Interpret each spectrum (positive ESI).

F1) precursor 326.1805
strong (>30%): 85.028 [C4H5O2+] 127.039 [C6H7O3+ loss of C7H21NO5] 145.049 [C6H9O4+ loss of C7H19NO4]
medium (5-30%): 61.029 [C2H5O2+] 69.034 [C4H5O+] 83.086 [C6H11+] 91.039 [C3H7O3+] 97.028 [C5H5O2+] 99.044 [C5H7O2+] 101.096 [C6H13O+] 109.028 [C6H5O2+] 163.060 [C6H11O5+ loss of C7H17NO3]
weak (<5%): 86.032 147.101 [C7H15O3+ loss of C6H13NO5]
Call: Likely formula C13H24O8 ([M+NH4]+, ion C13H28NO8+). Estimated probability 0.97. Retention 128 s.

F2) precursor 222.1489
strong (>30%): 204.138 [C13H18NO+ loss of H2O] 222.149 [precursor]
medium (5-30%): 83.086 [C6H11+ loss of C7H9NO2] 176.143 [C12H18N+ loss of CH2O2] 205.142
weak (<5%): 55.055 [C4H7+ loss of C9H13NO2] 119.049 [C8H7O+ loss of C5H13NO]
Call: Ion formula C13H20NO2+; adduct and structure open. Estimated probability 0.99. Retention 122 s.

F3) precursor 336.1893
strong (>30%): 70.065 [C4H8N+] 72.081 [C4H10N+] 86.096 [C5H12N+] 120.081 [C8H10N+] 143.118 [C7H15N2O+ loss of C10H11NO3] 163.039 [C9H7O3+ loss of C8H19N3O] 171.113 [C8H15N2O2+ loss of C9H11NO2]
medium (5-30%): 84.045 [C4H6NO+] 84.081 [C5H10N+] 105.033 [C7H5O+] 160.076 [C10H10NO+ loss of C7H16N2O3] 166.086 [C9H12NO2+ loss of C8H14N2O2] 189.055 [C11H9O3+ loss of C6H17N3O] 206.082 [C11H12NO3+ loss of C6H14N2O]
Call: Likely formula C17H25N3O4 ([M+H]+, ion C17H26N3O4+). Estimated probability 0.94. Retention 125 s.
Ranked candidates for C17H25N3O4 [M+H]+: 8% Gly-Leu-Phe, CC(C)CC(NC(=O)CN)C(=O)NC(Cc1ccccc1)C(=O)O | 6% Ala-Val-Phe, CC(N)C(=O)NC(C(=O)NC(Cc1ccccc1)C(=O)O)C(C)C | 4% Val-Ala-Phe, CC(NC(=O)C(N)C(C)C)C(=O)NC(Cc1ccccc1)C(=O)O | 82% other

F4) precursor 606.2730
strong (>30%): 85.028 [C4H5O2+] 103.039 [C4H7O3+] 127.039 [C6H7O3+] 145.049 [C6H9O4+] 163.060 [C6H11O5+]
medium (5-30%): 70.065 86.097 97.028 [C5H5O2+] 99.044 [C5H7O2+] 109.028 [C6H5O2+] 129.102 247.132 [C15H19O3+] 265.143 [C15H21O4+] 307.101 [C12H19O9+]
Call: Ion formula C27H44NO14+; adduct and structure open. Estimated probability 0.99. Retention 131 s.

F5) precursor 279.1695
strong (>30%): 86.097 [C5H12N+ loss of C10H11NO3] 120.081 [C8H10N+ loss of C7H13NO3]
medium (5-30%): 70.065 [C4H8N+] 87.100 121.084 136.062 147.044 163.039 166.086 [C9H12NO2+ loss of C6H11NO] 260.165 279.171 [precursor]
weak (<5%): 121.065 160.076 248.150
Call: C15H22N2O3, [M+H]+: H-Leu-Phe-OH or an isomer (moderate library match). CC(C)CC(N)C(=O)NC(Cc1ccccc1)C(=O)O. Retention 135 s.

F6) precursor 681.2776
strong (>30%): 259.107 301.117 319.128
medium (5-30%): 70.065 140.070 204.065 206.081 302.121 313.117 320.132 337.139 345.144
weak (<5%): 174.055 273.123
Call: No annotation. Retention 142 s.

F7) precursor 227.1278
strong (>30%): 85.065 [C5H9O+ loss of C7H10O3] 131.085 [C10H11+ loss of C2H8O4] 149.096 [C10H13O+ loss of C2H6O3] 167.107 [C10H15O2+ loss of C2H4O2] 191.106 [C12H15O2+ loss of 2 H2O] 209.117 [C12H17O3+ loss of H2O]
medium (5-30%): 67.055 [C5H7+ loss of C7H12O4] 71.049 [C4H7O+ loss of C8H12O3] 119.085 [C9H11+ loss of C3H8O4] 121.065 121.101 145.101 [C11H13+ loss of CH6O4] 163.112 [C11H15O+ loss of CH2O2 + H2O] 227.128 [precursor]
Call: [M+H]+ of C12H18O4. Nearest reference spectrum 12-hydroxyjasmonic acid, O=C(O)CC1CCC(=O)C1CC=CCCO; the fit is partial, so an isomer is as likely. Retention 127 s.

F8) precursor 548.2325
strong (>30%): 70.065 72.081 85.029 [C4H5O2+] 86.097 127.039 [C6H7O3+] 129.102 182.129 247.133 [C15H19O3+] 265.143 [C15H21O4+]
medium (5-30%): 84.081 97.029 [C5H5O2+] 110.072 161.096 [C11H13O+] 165.091 [C10H13O2+]
Call: Ion formula C24H38NO13+; adduct and structure open. Estimated probability 0.99. Retention 124 s.

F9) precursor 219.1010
strong (>30%): 147.044 [C9H7O2+ loss of C4H8O] 189.091 [C12H13O2+ loss of CH2O] 204.102 219.101 [precursor]
medium (5-30%): 72.081 91.054 [C7H7+ loss of C6H8O3] 119.049 [C8H7O+ loss of C5H8O2] 131.085 [C10H11+ loss of C3H4O3] 148.047 157.065 [C11H9O+ loss of C2H6O2] 159.080 [C11H11O+ loss of C2H4O2] 174.067 [C11H10O2+•] 201.090 [C13H13O2+ loss of H2O]
weak (<5%): 190.096
Call: Ion formula C13H15O3+; adduct and structure open. Estimated probability 0.98. Retention 145 s.
Ranked candidates for C13H14O3 [M+H]+: 34% but-2-enyl 3-(4-hydroxyphenyl)prop-2-enoate, CC=CCOC(=O)C=Cc1ccc(O)cc1 | 66% other

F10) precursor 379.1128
strong (>30%): 86.097 [C5H12N+] 130.065 [C9H8N+] 159.092 [C10H11N2+] 188.070 [C11H10NO2+ loss of C6H9NO6] 333.108 [C16H17N2O6+ loss of CH2O2]
medium (5-30%): 70.065 [C4H8N+] 109.028 [C6H5O2+] 132.081 [C9H10N+] 279.076 [C16H11N2O3+ loss of CH8O5] 297.086 [C16H13N2O4+ loss of CH6O4] 307.071 [C17H11N2O4+ loss of H8O4] 315.097 [C16H15N2O5+ loss of CH2O2 + H2O] 334.111 335.110
Call: Likely formula C17H18N2O8 ([M+H]+, ion C17H19N2O8+). Likely class: Carboxylic acids and derivatives. Estimated probability 0.97. Retention 138 s.
Ranked candidates for C17H18N2O8 [M+H]+: 7% NC(Cc1c[nH]c2ccccc12)C(=O)OC(=O)CC(O)(CC(=O)O)C(=O)O | 6% O=C(O)CC(O)(CC(=O)O)C(=O)NC(Cc1c[nH]c2ccccc12)C(=O)O (in silico) | 4% O=C(O)CC(O)(CC(=O)NC(Cc1c[nH]c2ccccc12)C(=O)O)C(=O)O (in silico) | 83% other

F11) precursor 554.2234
strong (>30%): 233.081 [C13H13O4+]
medium (5-30%): 70.065 85.028 [C4H5O2+] 86.096 118.086 151.039 [C8H7O3+] 174.067 177.054 [C10H9O3+] 187.075 [C12H11O2+] 189.091 [C12H13O2+] 215.070 [C13H11O3+] 234.084 251.091 [C13H15O5+] 327.122 [C19H19O5+]
Call: Likely formula C26H32O12 ([M+NH4]+, ion C26H36NO12+). Estimated probability 0.99. Retention 148 s.

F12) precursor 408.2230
strong (>30%): 133.101 [C10H13+] 193.122 [C12H17O2+] 211.133 [C12H19O3+ loss of C6H15NO6]
medium (5-30%): 70.065 72.081 86.097 120.081 147.117 [C11H15+] 151.112 [C10H15O+] 155.070 [C8H11O3+] 175.112 [C12H15O+] 194.126 212.136 229.143 [C12H21O4+ loss of C6H13NO5]
Call: Likely formula C18H30O9 ([M+NH4]+, ion C18H34NO9+). Likely class: Fatty Acyls. Estimated probability 0.97. Retention 123 s.
Ranked candidates for C18H30O9 [M+NH4]+: 15% 11-hydroxy-9,10-dihydrojasmonic acid 11-glucoside, CC(CCCC1C(=O)CCC1CC(=O)O)OC1OC(CO)C(O)C(O)C1O | 85% other

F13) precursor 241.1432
strong (>30%): 69.034 [C4H5O+ loss of C9H16O3] 93.070 [C7H9+ loss of C6H12O4] 111.080 [C7H11O+ loss of C6H10O3] 129.055 [C6H9O3+ loss of C7H12O] 129.091 [C7H13O2+ loss of C6H8O2] 157.086 [C8H13O3+ loss of C5H8O] 195.138 [C12H19O2+ loss of CH2O2] 241.143 [precursor]
medium (5-30%): 69.070 [C5H9+ loss of C8H12O4] 83.049 [C5H7O+ loss of C8H14O3] 95.085 [C7H11+ loss of C6H10O4] 139.075 [C8H11O2+ loss of C5H10O2] 143.070 [C7H11O3+ loss of C6H10O] 177.127 [C12H17O+ loss of CH2O2 + H2O]
Call: Likely formula C13H20O4 ([M+H]+, ion C13H21O4+). Estimated probability 0.90. Retention 137 s.

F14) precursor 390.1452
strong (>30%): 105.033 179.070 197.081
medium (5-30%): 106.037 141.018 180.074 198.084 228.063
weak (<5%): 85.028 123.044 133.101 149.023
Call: Not annotated. Retention 125 s.

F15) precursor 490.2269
strong (>30%): 70.065 86.096 123.117 [C9H15+] 147.117 [C11H15+] 189.127 [C13H17O+] 207.138 [C13H19O2+]
medium (5-30%): 72.081 84.081 85.028 [C4H5O2+] 119.086 [C9H11+] 120.081 129.102 145.101 [C11H13+] 225.148 [C13H21O3+]
Call: Ion formula C22H36NO11+; adduct and structure open. Estimated probability 0.98. Retention 140 s.

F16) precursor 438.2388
strong (>30%): 72.081 [C4H10N+] 147.044 [C9H7O2+] 204.102 [C12H14NO2+] 292.201 [C16H26N3O2+ loss of C9H6O2] 438.238 [precursor]
medium (5-30%): 148.047 201.054 203.118 [C12H15N2O+] 205.105 221.128 [C12H17N2O2+] 274.191 [C16H24N3O+ loss of C9H8O3] 275.174 [C16H23N2O2+ loss of C9H9NO2] 293.204 323.091
Call: [M+H]+ of C25H31N3O4. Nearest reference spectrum Dicoumaroyl Spermidine, C(CCNC(=O)C=Cc1ccc(O)cc1)CNCCCNC(=O)C=Cc1ccc(O)cc1; the fit is partial, so an isomer is as likely. Retention 143 s.

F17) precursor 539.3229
strong (>30%): 112.112 [C7H14N+] 129.139 [C7H17N2+] 147.044 [C9H7O2+] 191.070 [C11H11O3+] 248.128 [C14H18NO3+] 539.323 [precursor]
medium (5-30%): 98.096 [C6H12N+] 151.075 [C9H11O2+] 155.118 [C8H15N2O+] 204.102 [C12H14NO2+] 247.144 [C14H19N2O2+] 275.175 [C16H23N2O2+] 319.201 [C18H27N2O3+] 375.237 [C20H31N4O3+ loss of C10H12O2]
Call: Likely formula C30H42N4O5 ([M+H]+, ion C30H43N4O5+). Estimated probability 0.98. Retention 127 s.
Ranked candidates for C30H42N4O5 [M+H]+: 13% COc1ccc(C=CC(=O)N2CCCCNCCCNC(c3ccc(O)cc3)CC(=O)NCCC2)cc1OC (in silico) | 87% other

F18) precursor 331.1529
strong (>30%): 137.060 [C8H9O2+ loss of C11H14O3] 151.075 [C9H11O2+ loss of C10H12O3] 227.107 [C15H15O2+ loss of C4H8O3] 287.127 [C17H19O4+ loss of C2H4O]
medium (5-30%): 119.049 [C8H7O+] 149.060 [C9H9O2+ loss of C10H14O3] 152.079 163.075 [C10H11O2+ loss of C9H12O3] 189.091 [C12H13O2+ loss of C7H10O3] 195.080 [C14H11O+ loss of C5H12O4] 253.086 [C16H13O3+ loss of C3H10O2] 253.122 [C17H17O2+ loss of C2H6O3] 255.101 [C16H15O3+ loss of C3H8O2] 285.111 [C17H17O4+ loss of C2H6O]
Call: Likely formula C19H22O5 ([M+H]+, ion C19H23O5+). Estimated probability 0.95. Retention 146 s.

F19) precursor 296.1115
strong (>30%): 120.081 [C8H10N+ loss of C6H8O6] 166.086 [C9H12NO2+ loss of C5H6O4]
medium (5-30%): 85.029 [C4H5O2+] 121.084 250.107 [C13H16NO4+ loss of CH2O2]
weak (<5%): 167.090
Call: Likely formula C14H17NO6 ([M+H]+, ion C14H18NO6+). Estimated probability 0.99. Retention 128 s.
Ranked candidates for C14H17NO6 [M+H]+: 20% O=C(CCC(O)C(=O)O)NC(Cc1ccccc1)C(=O)O (in silico) | 3% 2-[[(1R)-1-carboxy-2-phenylethyl]amino]pentanedioic acid, O=C(O)CCC(NC(Cc1ccccc1)C(=O)O)C(=O)O | 77% other

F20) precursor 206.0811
strong (>30%): 95.085 118.065 [C8H8N+ loss of C3H4O3] 130.065 [C9H8N+ loss of C2H4O3] 146.060 [C9H8NO+ loss of C2H4O2] 160.076 [C10H10NO+ loss of CH2O2] 170.060 [C11H8NO+ loss of 2 H2O] 188.070 [C11H10NO2+ loss of H2O] 206.081 [precursor]
medium (5-30%): 123.080 132.081 [C9H10N+ loss of C2H2O3] 144.081 [C10H10N+ loss of CH2O3] 149.096 161.079 189.074
Call: [M+H]+ of C11H11NO3. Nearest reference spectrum Indolelactic acid, c1ccc2[nH]cc(CC(O)C(=O)O)c2c1; the fit is partial, so an isomer is as likely. Retention 126 s.

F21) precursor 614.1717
strong (>30%): 175.039 [C10H7O3+] 207.065 [C11H11O4+]
medium (5-30%): 70.065 86.096 119.049 [C8H7O+] 147.044 [C9H7O2+] 177.054 [C10H9O3+] 181.049 [C9H9O4+] 208.068 287.054 [C15H11O6+]
weak (<5%): 176.042 288.058 [C7H14NO11+] 289.060
Call: Ion formula C26H32NO16+; adduct and structure open. Estimated probability 0.94. Retention 141 s.

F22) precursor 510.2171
strong (>30%): 137.096 [C9H13O+] 161.096 [C11H13O+] 165.091 [C10H13O2+] 207.102 [C12H15O3+] 225.112 [C12H17O4+]
medium (5-30%): 70.065 72.081 84.081 86.096 129.102 147.080 [C10H11O+] 166.095 189.091 [C12H13O2+] 208.105
Call: Ion formula C21H36NO13+; adduct and structure open. Estimated probability 0.97. Retention 144 s.

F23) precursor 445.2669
strong (>30%): 70.065 [C4H8N+] 72.081 [C4H10N+] 86.096 [C5H12N+] 171.149 [C9H19N2O+] 177.055 [C10H9O3+]
medium (5-30%): 84.045 [C4H6NO+] 84.081 [C5H10N+] 103.039 [C4H7O3+] 120.081 [C8H10N+] 129.102 [C6H13N2O+] 145.028 [C9H5O2+] 197.081 [C10H13O4+] 199.144 [C10H19N2O2+] 247.129 [C10H19N2O5+ loss of C10H18N2O2]
Call: Likely formula C20H36N4O7 ([M+H]+, ion C20H37N4O7+). Estimated probability 0.92. Retention 129 s.

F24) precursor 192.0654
strong (>30%): 146.060 [C9H8NO+ loss of CH2O2]
medium (5-30%): 133.101 147.063 174.055 [C10H8NO2+ loss of H2O]
Call: Likely formula C10H9NO3 ([M+H]+, ion C10H10NO3+). Estimated probability 0.99. Retention 121 s.
Ranked candidates for C10H9NO3 [M+H]+: 43% 5-hydroxyindole-3-acetic acid, O=C(O)Cc1c[nH]c2ccc(O)cc12 | 12% (2-oxo-2,3-dihydro-1H-indol-3-yl)acetic acid, O=C(O)CC1C(O)=Nc2ccccc21 | 45% other

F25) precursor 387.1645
strong (>30%): 137.096 [C9H13O+] 161.096 [C11H13O+] 165.091 [C10H13O2+]
medium (5-30%): 85.028 [C4H5O2+] 107.049 [C7H7O+] 109.101 [C8H13+] 133.101 [C10H13+] 143.085 [C11H11+] 147.080 [C10H11O+] 162.100 166.095 179.107 [C11H15O2+] 189.091 [C12H13O2+ loss of C6H14O7] 207.102 [C12H15O3+ loss of C6H12O6]
Call: Ion formula C18H27O9+; adduct and structure open. Estimated probability 1.00. Retention 136 s.

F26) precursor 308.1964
strong (>30%): 72.081 [C4H10N+] 163.039 [C9H7O3+ loss of C7H19N3] 220.097 [C12H14NO3+ loss of C4H12N2] 308.197 [precursor]
medium (5-30%): 55.055 [C4H7+] 83.086 [C6H11+] 159.084 162.022 174.040 177.055 [C10H9O3+ loss of C6H17N3] 190.017 221.100 237.124 [C12H17N2O3+ loss of C4H9N] 291.170 [C16H23N2O3+ loss of NH3]
Call: Ion formula C16H26N3O3+; adduct and structure open. Estimated probability 1.00. Retention 137 s.

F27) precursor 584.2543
strong (>30%): 137.096 [C9H13O+] 161.096 [C11H13O+] 165.091 [C10H13O2+] 207.102 [C12H15O3+] 225.112 [C12H17O4+]
medium (5-30%): 107.049 [C7H7O+] 147.080 [C10H11O+] 162.099 166.094 177.054 [C10H9O3+] 179.107 [C11H15O2+] 189.091 [C12H13O2+] 208.105 387.165 [C18H27O9+ loss of C6H15NO6]
Call: Likely formula C24H38O15 ([M+NH4]+, ion C24H42NO15+). Estimated probability 0.98. Retention 136 s.

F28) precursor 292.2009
strong (>30%): 72.081 [C4H10N+] 147.044 [C9H7O2+ loss of C7H19N3] 204.102 [C12H14NO2+ loss of C4H12N2] 292.202 [precursor]
medium (5-30%): 205.105 221.129 [C12H17N2O2+ loss of C4H9N] 255.065 274.107 275.175 [C16H23N2O2+ loss of NH3]
weak (<5%): 86.096 128.071 177.054
Call: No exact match. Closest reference: a known compound, NCCCCNCCCNC(=O)C=Cc1ccccc1 ([M+H]+ 276.2070), shifted by +15.9949 (+O). So [M+H]+ of C16H25N3O2. Suggests an extra oxygen (hydroxylated or oxidized form). The formula is firmer than the structure. Retention 138 s.

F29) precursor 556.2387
strong (>30%): 70.065 72.081 84.081 86.097 119.049 [C8H7O+] 129.102 137.060 [C8H9O2+] 145.028 [C9H5O2+] 161.060 [C10H9O2+] 161.096 [C11H13O+] 165.091 [C10H13O2+] 177.055 [C10H9O3+] 178.058 207.101 [C12H15O3+]
Call: Ion formula C26H38NO12+; adduct and structure open. Estimated probability 0.99. Retention 134 s.

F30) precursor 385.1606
strong (>30%): 206.081 [C11H12NO3+ loss of C6H13NO5]
medium (5-30%): 118.065 [C8H8N+] 130.065 146.060 [C9H8NO+] 160.076 [C10H10NO+] 188.070 [C11H10NO2+ loss of C6H15NO6] 207.084
weak (<5%): 85.028 [C4H5O2+]
Call: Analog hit: Cnidioside A | O=C(O)CCc1cc2ccoc2cc1OC1OC(CO)C(O)C(O)C1O | [M+NH4]+ | delta -0.9840 | +HN -O. Formula C17H21NO8, [M+NH4]+. The link is tentative. Retention 126 s.

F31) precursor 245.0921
strong (>30%): 70.065 [C4H8N+ loss of C9H5NO3] 120.081 [C8H10N+ loss of C5H3NO3]
medium (5-30%): 98.060 [C5H8NO+ loss of C8H5NO2] 121.084 154.074 [C7H10N2O2+•] 159.092 [C10H11N2+ loss of C3H2O3] 217.134
weak (<5%): 172.112
Call: Best ion formula, uncertain: C13H13N2O3+. Estimated probability 0.73. Retention 143 s.

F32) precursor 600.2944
strong (>30%): 147.044 [C9H7O2+] 204.102 [C12H14NO2+]
medium (5-30%): 70.065 [C4H8N+] 72.081 [C4H10N+] 86.097 [C5H12N+] 97.028 [C5H5O2+] 148.047 177.055 [C10H9O3+] 203.118 [C12H15N2O+] 205.105 274.191 [C16H24N3O+] 292.201 [C16H26N3O2+] 454.255 [C22H36N3O7+ loss of C9H6O2] 600.292 [precursor]
Call: Likely formula C31H41N3O9 ([M+H]+, ion C31H42N3O9+). Likely class: Organooxygen compounds. Estimated probability 0.95. Retention 124 s.

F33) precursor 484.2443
strong (>30%): 177.054 [C10H9O3+] 220.097 [C12H14NO3+] 308.196 [C16H26N3O3+ loss of C10H8O3] 484.244 [precursor]
medium (5-30%): 72.081 86.096 145.028 163.039 [C9H7O3+] 178.058 221.100 234.112 291.169 [C16H23N2O3+ loss of C10H11NO3] 309.199 322.212 [C17H28N3O3+ loss of C9H6O3]
Call: Formula C26H33N3O6, ion [M+H]+. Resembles Caffeoyl,feruloyl-spermidine (COc1cc(C=CC(=O)NCCCCNCCCNC(=O)C=Cc2ccc(O)c(O)c2)ccc1O) but not peak for peak; possibly an isomer. Retention 139 s.

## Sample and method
Sample origin: Mus musculus
MS platform: Q Exactive
Study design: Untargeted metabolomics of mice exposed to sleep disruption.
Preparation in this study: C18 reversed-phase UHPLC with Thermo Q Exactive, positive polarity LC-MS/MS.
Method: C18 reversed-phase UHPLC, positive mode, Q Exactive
Treatment: sleep disruption (group not specified)
Strain: C57BL/6N
Project: ONR MouseStudy
